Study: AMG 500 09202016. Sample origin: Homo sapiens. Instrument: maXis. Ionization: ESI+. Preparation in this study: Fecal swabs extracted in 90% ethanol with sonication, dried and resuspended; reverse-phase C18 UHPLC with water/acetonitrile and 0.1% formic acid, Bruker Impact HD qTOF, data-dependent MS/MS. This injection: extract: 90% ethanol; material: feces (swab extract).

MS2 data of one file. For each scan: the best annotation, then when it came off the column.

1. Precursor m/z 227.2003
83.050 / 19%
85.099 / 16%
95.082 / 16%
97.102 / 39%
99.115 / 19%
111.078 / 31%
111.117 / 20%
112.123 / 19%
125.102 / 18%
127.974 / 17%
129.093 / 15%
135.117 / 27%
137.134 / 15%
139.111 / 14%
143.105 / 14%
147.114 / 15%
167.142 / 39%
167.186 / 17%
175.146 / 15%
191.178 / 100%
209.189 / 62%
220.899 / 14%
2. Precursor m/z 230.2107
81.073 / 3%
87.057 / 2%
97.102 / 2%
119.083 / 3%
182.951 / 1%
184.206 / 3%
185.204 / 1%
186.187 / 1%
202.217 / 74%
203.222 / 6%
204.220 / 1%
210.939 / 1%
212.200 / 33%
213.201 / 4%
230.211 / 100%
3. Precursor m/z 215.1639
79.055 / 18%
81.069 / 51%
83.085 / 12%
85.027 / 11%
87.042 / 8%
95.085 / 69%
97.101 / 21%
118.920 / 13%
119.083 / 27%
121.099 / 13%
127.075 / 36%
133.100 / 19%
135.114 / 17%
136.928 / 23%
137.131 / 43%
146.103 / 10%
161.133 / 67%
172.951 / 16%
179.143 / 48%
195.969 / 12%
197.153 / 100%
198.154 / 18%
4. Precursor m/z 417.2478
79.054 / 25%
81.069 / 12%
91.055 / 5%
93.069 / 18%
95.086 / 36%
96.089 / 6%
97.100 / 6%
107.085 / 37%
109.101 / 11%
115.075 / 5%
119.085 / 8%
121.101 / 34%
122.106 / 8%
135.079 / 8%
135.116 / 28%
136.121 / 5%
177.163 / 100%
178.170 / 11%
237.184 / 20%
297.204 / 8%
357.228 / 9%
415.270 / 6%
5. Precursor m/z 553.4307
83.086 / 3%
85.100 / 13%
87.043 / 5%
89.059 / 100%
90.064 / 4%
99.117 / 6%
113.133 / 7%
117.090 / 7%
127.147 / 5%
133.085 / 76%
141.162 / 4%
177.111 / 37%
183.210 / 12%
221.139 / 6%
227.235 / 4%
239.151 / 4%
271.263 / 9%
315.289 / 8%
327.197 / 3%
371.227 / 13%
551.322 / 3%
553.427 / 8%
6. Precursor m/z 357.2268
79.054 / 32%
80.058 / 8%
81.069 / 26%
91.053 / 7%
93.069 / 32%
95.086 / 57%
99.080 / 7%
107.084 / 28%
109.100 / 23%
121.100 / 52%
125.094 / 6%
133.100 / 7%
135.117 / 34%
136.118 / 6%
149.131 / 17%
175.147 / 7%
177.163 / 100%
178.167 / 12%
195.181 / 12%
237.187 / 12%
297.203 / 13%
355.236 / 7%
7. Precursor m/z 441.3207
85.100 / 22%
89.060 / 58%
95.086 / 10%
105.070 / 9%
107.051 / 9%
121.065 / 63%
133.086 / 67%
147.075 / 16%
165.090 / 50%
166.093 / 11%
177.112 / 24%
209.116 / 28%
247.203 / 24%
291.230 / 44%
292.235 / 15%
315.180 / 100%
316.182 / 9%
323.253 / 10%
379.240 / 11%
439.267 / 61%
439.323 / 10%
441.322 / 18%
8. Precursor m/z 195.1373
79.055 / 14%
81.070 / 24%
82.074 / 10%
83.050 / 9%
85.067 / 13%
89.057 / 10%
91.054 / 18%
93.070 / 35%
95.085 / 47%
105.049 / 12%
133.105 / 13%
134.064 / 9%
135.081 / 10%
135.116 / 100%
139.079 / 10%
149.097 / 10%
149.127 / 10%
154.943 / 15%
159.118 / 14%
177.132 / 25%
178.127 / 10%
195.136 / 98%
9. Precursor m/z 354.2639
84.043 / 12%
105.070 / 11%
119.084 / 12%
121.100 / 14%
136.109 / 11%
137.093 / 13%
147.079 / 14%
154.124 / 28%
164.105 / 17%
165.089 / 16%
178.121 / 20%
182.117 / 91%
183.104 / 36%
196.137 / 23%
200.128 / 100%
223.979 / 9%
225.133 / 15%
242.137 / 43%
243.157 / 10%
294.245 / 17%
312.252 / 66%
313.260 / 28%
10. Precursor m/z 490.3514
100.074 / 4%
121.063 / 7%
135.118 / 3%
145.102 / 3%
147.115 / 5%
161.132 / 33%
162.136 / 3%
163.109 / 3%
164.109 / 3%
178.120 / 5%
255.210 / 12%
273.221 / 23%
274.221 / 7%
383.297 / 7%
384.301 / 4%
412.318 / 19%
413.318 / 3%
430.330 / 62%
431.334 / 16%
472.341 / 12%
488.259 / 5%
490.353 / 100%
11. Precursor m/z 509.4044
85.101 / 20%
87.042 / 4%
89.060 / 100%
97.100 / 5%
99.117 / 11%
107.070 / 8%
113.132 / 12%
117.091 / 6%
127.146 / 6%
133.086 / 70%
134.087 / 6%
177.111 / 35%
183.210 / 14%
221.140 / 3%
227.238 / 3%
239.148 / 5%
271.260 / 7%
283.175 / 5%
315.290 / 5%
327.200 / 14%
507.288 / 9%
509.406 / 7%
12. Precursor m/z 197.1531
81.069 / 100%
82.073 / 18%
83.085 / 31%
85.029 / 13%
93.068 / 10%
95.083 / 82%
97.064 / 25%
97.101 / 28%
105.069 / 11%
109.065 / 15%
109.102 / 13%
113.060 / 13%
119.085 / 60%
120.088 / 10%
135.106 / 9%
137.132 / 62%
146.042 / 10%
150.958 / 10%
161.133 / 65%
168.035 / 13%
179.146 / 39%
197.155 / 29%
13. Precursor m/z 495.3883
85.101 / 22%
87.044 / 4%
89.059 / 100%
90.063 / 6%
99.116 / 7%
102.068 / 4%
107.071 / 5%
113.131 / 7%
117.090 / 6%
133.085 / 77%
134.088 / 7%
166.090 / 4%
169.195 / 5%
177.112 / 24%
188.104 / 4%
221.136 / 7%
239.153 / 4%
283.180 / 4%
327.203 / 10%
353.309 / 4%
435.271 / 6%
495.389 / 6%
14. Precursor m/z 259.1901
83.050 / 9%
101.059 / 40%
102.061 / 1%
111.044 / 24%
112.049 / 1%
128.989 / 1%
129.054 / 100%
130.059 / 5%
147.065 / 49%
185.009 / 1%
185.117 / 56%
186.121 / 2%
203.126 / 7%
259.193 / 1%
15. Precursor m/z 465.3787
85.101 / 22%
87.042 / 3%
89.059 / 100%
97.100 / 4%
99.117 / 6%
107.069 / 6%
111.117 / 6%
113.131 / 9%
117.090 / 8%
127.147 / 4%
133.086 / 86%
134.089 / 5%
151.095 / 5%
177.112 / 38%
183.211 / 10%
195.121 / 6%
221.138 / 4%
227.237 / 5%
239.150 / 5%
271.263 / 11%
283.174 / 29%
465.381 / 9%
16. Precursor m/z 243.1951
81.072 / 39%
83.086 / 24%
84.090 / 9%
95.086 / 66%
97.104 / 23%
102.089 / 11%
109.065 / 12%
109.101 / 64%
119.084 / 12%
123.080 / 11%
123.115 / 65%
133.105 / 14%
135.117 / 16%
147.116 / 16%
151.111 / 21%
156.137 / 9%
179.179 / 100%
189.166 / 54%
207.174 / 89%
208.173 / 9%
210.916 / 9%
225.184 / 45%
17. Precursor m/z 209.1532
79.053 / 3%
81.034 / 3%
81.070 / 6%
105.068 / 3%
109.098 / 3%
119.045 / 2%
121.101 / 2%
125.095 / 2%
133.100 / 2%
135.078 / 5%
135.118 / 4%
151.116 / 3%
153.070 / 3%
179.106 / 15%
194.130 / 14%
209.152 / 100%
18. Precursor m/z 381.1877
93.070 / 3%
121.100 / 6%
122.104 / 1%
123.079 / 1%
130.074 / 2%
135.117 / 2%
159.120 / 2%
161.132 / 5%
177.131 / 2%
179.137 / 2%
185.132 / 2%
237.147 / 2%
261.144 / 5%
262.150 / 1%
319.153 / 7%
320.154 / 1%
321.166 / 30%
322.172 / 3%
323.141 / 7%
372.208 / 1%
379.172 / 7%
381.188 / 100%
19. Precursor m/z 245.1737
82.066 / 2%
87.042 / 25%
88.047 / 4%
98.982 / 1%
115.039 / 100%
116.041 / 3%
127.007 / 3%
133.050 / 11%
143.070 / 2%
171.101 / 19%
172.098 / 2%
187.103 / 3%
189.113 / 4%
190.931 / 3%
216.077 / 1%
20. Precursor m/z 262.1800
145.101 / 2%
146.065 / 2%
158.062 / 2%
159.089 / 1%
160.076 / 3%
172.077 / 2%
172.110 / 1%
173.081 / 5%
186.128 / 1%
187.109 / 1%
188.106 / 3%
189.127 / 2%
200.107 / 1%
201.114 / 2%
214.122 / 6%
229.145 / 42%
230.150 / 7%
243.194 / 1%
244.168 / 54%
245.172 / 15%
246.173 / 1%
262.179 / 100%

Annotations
1 (227.2003): Composition C14H27O2+; not identified further. RT = 3.9 min.
Annotated peaks: 83.050 C5H7O+ (C9H20O lost); 97.102 C7H13+ (C7H14O2 lost); 111.117 C8H15+ (C6H12O2 lost); 139.111 C9H15O+ (C5H12O lost); 167.142 C11H19O+ (C3H8O lost); 191.178 C14H23+ (2 H2O lost); 209.189 C14H25O+ (H2O lost)
Candidates, with the chance of each: hydroxytetradecanoate, CCCCCCCCCCCC(O)CC(=O)O as [M+H-H2O]+: 0.25; gamma-Tetradecalactone, CCCCCCCCCCC1CCC(=O)O1 as [M+H]+: 0.04; other: 0.71
2 (230.2107): Likely formula C13H27NO2 ([M+H]+, ion C13H28NO2+). RT = 3.7 min.
Annotated peaks: 202.217 C12H28NO+ (CO lost); 212.200 C13H26NO+ (H2O lost); 230.211 C13H28NO2+ (precursor)
3 (215.1639): Likely formula C12H22O3 ([M+H]+, ion C12H23O3+). RT = 3.7 min.
Annotated peaks: 81.069 C6H9+ (C6H14O3 lost); 83.085 C6H11+ (C6H12O3 lost); 85.027 C4H5O2+ (C8H18O lost); 95.085 C7H11+ (C5H12O3 lost); 97.101 C7H13+ (C5H10O3 lost); 127.075 C7H11O2+ (C5H12O lost); 133.100 C10H13+ (C2H10O3 lost); 137.131 C10H17+ (C2H6O3 lost); 161.133 C12H17+ (3 H2O lost); 179.143 C12H19O+ (2 H2O lost); 197.153 C12H21O2+ (H2O lost)
4 (417.2478): Likely formula C21H36O8 ([M+H]+, ion C21H37O8+). RT = 3.9 min.
Annotated peaks: 79.054 C6H7+; 93.069 C7H9+; 97.100 C7H13+; 107.085 C8H11+; 109.101 C8H13+; 115.075 C6H11O2+; 119.085 C9H11+; 121.101 C9H13+; 135.079 C9H11O+; 135.116 C10H15+; 177.163 C13H21+; 237.184 C15H25O2+ (C6H12O6 lost); 297.204 C17H29O4+ (C4H8O4 lost)
5 (553.4307): Likely formula C29H60O9 ([M+H]+, ion C29H61O9+). Class: Organooxygen compounds. RT = 5.1 min.
Annotated peaks: 85.100 C6H13+; 89.059 C4H9O2+; 99.117 C7H15+; 113.133 C8H17+; 117.090 C6H13O2+; 133.085 C6H13O3+; 177.111 C8H17O4+; 183.210 C13H27+; 227.235 C15H31O+; 271.263 C17H35O2+; 315.289 C19H39O3+; 371.227 C16H35O9+ (C13H26 lost); 553.427 C29H61O9+ (precursor)
Candidates for C29H60O9 [M+H]+, with the chance of each: CCCCCCCCCCCCCOCCOCCOCCOCCOCCOCCOCCOCCO: 0.36; CC(C)CCCCCCCCCCOCCOCCOCCOCCOCCOCCOCCOCCO: 0.05; other: 0.59
6 (357.2268): Likely formula C19H32O6 ([M+H]+, ion C19H33O6+). RT = 3.9 min.
Annotated peaks: 79.054 C6H7+; 81.069 C6H9+; 93.069 C7H9+; 95.086 C7H11+; 99.080 C6H11O+; 107.084 C8H11+; 109.100 C8H13+; 133.100 C10H13+; 135.117 C10H15+; 149.131 C11H17+; 175.147 C13H19+ (C6H14O6 lost); 177.163 C13H21+ (C6H12O6 lost)
7 (441.3207): Likely formula C25H44O6 ([M+H]+, ion C25H45O6+). RT = 4.8 min.
Annotated peaks: 95.086 C7H11+; 105.070 C8H9+; 121.065 C8H9O+; 165.090 C10H13O2+; 209.116 C12H17O3+; 315.180 C16H27O6+ (C9H18 lost); 441.322 C25H45O6+ (precursor)
Candidates for C25H44O6 [M+H]+, with the chance of each: CCCCCCC(C)(C)c1ccc(OCCOCCOCCOCCOCCO)cc1: 0.23; CCCCCCCCCc1ccc(OCCOCCOCCOCCOCCO)cc1: 0.22; other: 0.55
8 (195.1373): Composition C12H19O2+; not identified further. RT = 3.9 min.
Annotated peaks: 81.070 C6H9+ (C6H10O2 lost); 91.054 C7H7+ (C5H12O2 lost); 93.070 C7H9+ (C5H10O2 lost); 95.085 C7H11+ (C5H8O2 lost); 135.081 C9H11O+ (C3H8O lost); 135.116 C10H15+ (C2H4O2 lost); 195.136 C12H19O2+ (precursor)
9 (354.2639): Composition C20H36NO4+; not identified further. RT = 4.3 min.
Annotated peaks: 105.070 C8H9+; 147.079 C10H11O+; 182.117 C10H16NO2+ (C10H20O2 lost); 183.104 C13H13N+•; 200.128 C10H18NO3+ (C10H18O lost); 242.137 C12H20NO4+ (C8H16 lost); 312.252 C18H34NO3+ (C2H2O lost)
10 (490.3514): Likely formula C29H47NO5 ([M+H]+, ion C29H48NO5+). Class: Steroids and steroid derivatives. RT = 3.2 min.
Annotated peaks: 161.132 C12H17+; 255.210 C19H27+; 273.221 C19H29O+; 430.330 C27H44NO3+ (C2H4O2 lost); 472.341 C29H46NO4+ (H2O lost); 490.353 C29H48NO5+ (precursor)
Candidates for C29H47NO5 [M+H]+, with the chance of each: CC(=O)OC1CC(CO)CNC12OC1CC3C4CCC5CC(O)CCC5(C)C4CCC3(C)C1C2C (in silico): 0.15; CC(=O)OC1CCC2(C)C(CCC3C2CCC2(C)C3CC3OC4(NCC(CO)CC4O)C(C)C32)C1 (in silico): 0.03; other: 0.82
11 (509.4044): Likely formula C27H56O8 ([M+H]+, ion C27H57O8+). Class: Organooxygen compounds. RT = 5.1 min.
Annotated peaks: 85.101 C6H13+; 99.117 C7H15+; 107.070 C4H11O3+; 113.132 C8H17+; 117.091 C6H13O2+; 183.210 C13H27+; 239.148 C10H23O6+; 327.200 C14H31O8+ (C13H26 lost); 509.406 C27H57O8+ (precursor)
Candidates for C27H56O8 [M+H]+, with the chance of each: CCCCCCCCCCCCCOCCOCCOCCOCCOCCOCCOCCO: 0.13; CC(C)CCCCCCCCCCOCCOCCOCCOCCOCCOCCOCCO: 0.09; other: 0.78
12 (197.1531): Composition C12H21O2+; not identified further. This ion alone may not settle the call. RT = 3.7 min.
Annotated peaks: 81.069 C6H9+ (C6H12O2 lost); 83.085 C6H11+ (C6H10O2 lost); 85.029 C4H5O2+ (C8H16 lost); 97.064 C6H9O+ (C6H12O lost); 97.101 C7H13+ (C5H8O2 lost); 105.069 C8H9+ (C4H12O2 lost); 109.065 C7H9O+ (C5H12O lost); 113.060 C6H9O2+ (C6H12 lost); 119.085 C9H11+ (C3H10O2 lost); 137.132 C10H17+ (C2H4O2 lost); 161.133 C12H17+ (2 H2O lost); 197.155 C12H21O2+ (precursor)
13 (495.3883): Likely formula C26H54O8 ([M+H]+, ion C26H55O8+). Class: Organooxygen compounds. RT = 4.8 min.
Annotated peaks: 85.101 C6H13+; 89.059 C4H9O2+; 99.116 C7H15+; 117.090 C6H13O2+; 133.085 C6H13O3+; 169.195 C12H25+; 177.112 C8H17O4+; 495.389 C26H55O8+ (precursor)
Candidates for C26H54O8 [M+H]+, with the chance of each: Dodecylheptaglycol, CCCCCCCCCCCCOCCOCCOCCOCCOCCOCCOCCO: 0.49; other: 0.51
14 (259.1901): Neutral formula C14H26O4 ([M+H]+); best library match dibutyladipate, SMILES CCCCOC(=O)CCCCC(=O)OCCCC. RT = 4.6 min.
Annotated peaks: 83.050 C5H7O+ (C9H20O3 lost); 101.059 C5H9O2+ (C9H18O2 lost); 111.044 C6H7O2+ (C8H20O2 lost); 129.054 C6H9O3+ (C8H18O lost); 147.065 C6H11O4+ (C8H16 lost); 185.117 C10H17O3+ (C4H10O lost); 259.193 C14H27O4+ (precursor)
15 (465.3787): Likely formula C25H52O7 ([M+H]+, ion C25H53O7+). RT = 5.2 min.
Annotated peaks: 85.101 C6H13+; 97.100 C7H13+; 99.117 C7H15+; 107.069 C4H11O3+; 111.117 C8H15+; 117.090 C6H13O2+; 127.147 C9H19+; 151.095 C6H15O4+; 227.237 C15H31O+; 271.263 C17H35O2+ (C8H18O5 lost); 283.174 C12H27O7+ (C13H26 lost); 465.381 C25H53O7+ (precursor)
Candidates for C25H52O7 [M+H]+, with the chance of each: CCCCCCCCCCCCCOCCOCCOCCOCCOCCOCCO: 0.42; CC(C)CCCCCCCCCCOCCOCCOCCOCCOCCOCCO: 0.05; other: 0.53
16 (243.1951): Likely formula C14H26O3 ([M+H]+, ion C14H27O3+). RT = 4.1 min.
Annotated peaks: 83.086 C6H11+ (C8H16O3 lost); 95.086 C7H11+ (C7H16O3 lost); 109.065 C7H9O+ (C7H18O2 lost); 109.101 C8H13+ (C6H14O3 lost); 119.084 C9H11+ (C5H16O3 lost); 123.080 C8H11O+ (C6H16O2 lost); 147.116 C11H15+ (C3H12O3 lost); 179.179 C13H23+ (CH2O2 + H2O lost); 207.174 C14H23O+ (2 H2O lost); 225.184 C14H25O2+ (H2O lost)
17 (209.1532): Composition C13H21O2+; not identified further. RT = 3.8 min.
Annotated peaks: 81.034 C5H5O+ (C8H16O lost); 81.070 C6H9+ (C7H12O2 lost); 121.101 C9H13+ (C4H8O2 lost); 125.095 C8H13O+ (C5H8O lost); 133.100 C10H13+ (C3H8O2 lost); 179.106 C11H15O2+ (C2H6 lost); 194.130 C12H18O2+•; 209.152 C13H21O2+ (precursor)
18 (381.1877): Likely formula C18H30O7 ([M+Na]+, ion C18H30NaO7+). RT = 3.2 min.
Annotated peaks: 93.070 C7H9+; 121.100 C9H13+; 123.079 C6H12NaO+; 135.117 C10H15+; 161.132 C12H17+; 185.132 C14H17+ (C4H13NaO7 lost); 321.166 C16H26NaO5+ (C2H4O2 lost); 381.188 C18H30NaO7+ (precursor)
Candidates for C18H30O7 [M+Na]+, with the chance of each: 2-[6-(2,4-diacetyloxybutyl)-3-methyloxan-2-yl]ethyl acetate, CC(=O)OCCC(CC1CCC(C)C(CCOC(C)=O)O1)OC(C)=O: 0.15; other: 0.85
19 (245.1737): Likely formula C13H24O4 ([M+H]+, ion C13H25O4+). Class: Fatty Acyls. RT = 4.4 min.
Annotated peaks: 115.039 C5H7O3+ (C8H18O lost); 133.050 C5H9O4+ (C8H16 lost); 171.101 C9H15O3+ (C4H10O lost); 189.113 C9H17O4+ (C4H8 lost)
Candidates for C13H24O4 [M+H]+, with the chance of each: dibutyl pentanedioate, CCCCOC(=O)CCCC(=O)OCCCC: 0.11; bis(2-methylpropyl) pentanedioate, CC(C)COC(=O)CCCC(=O)OCC(C)C: 0.09; dibutyl 2-methylbutanedioate, CCCCOC(=O)CC(C)C(=O)OCCCC: 0.06; other: 0.74
20 (262.1800): Likely formula C16H23NO2 ([M+H]+, ion C16H24NO2+). RT = 4.1 min.
Annotated peaks: 145.101 C11H13+ (C5H11NO2 lost); 188.106 C12H14NO+ (C4H10O lost); 189.127 C13H17O+ (C3H7NO lost); 214.122 C14H16NO+ (C2H8O lost); 229.145 C15H19NO+•; 244.168 C16H22NO+ (H2O lost); 262.179 C16H24NO2+ (precursor)
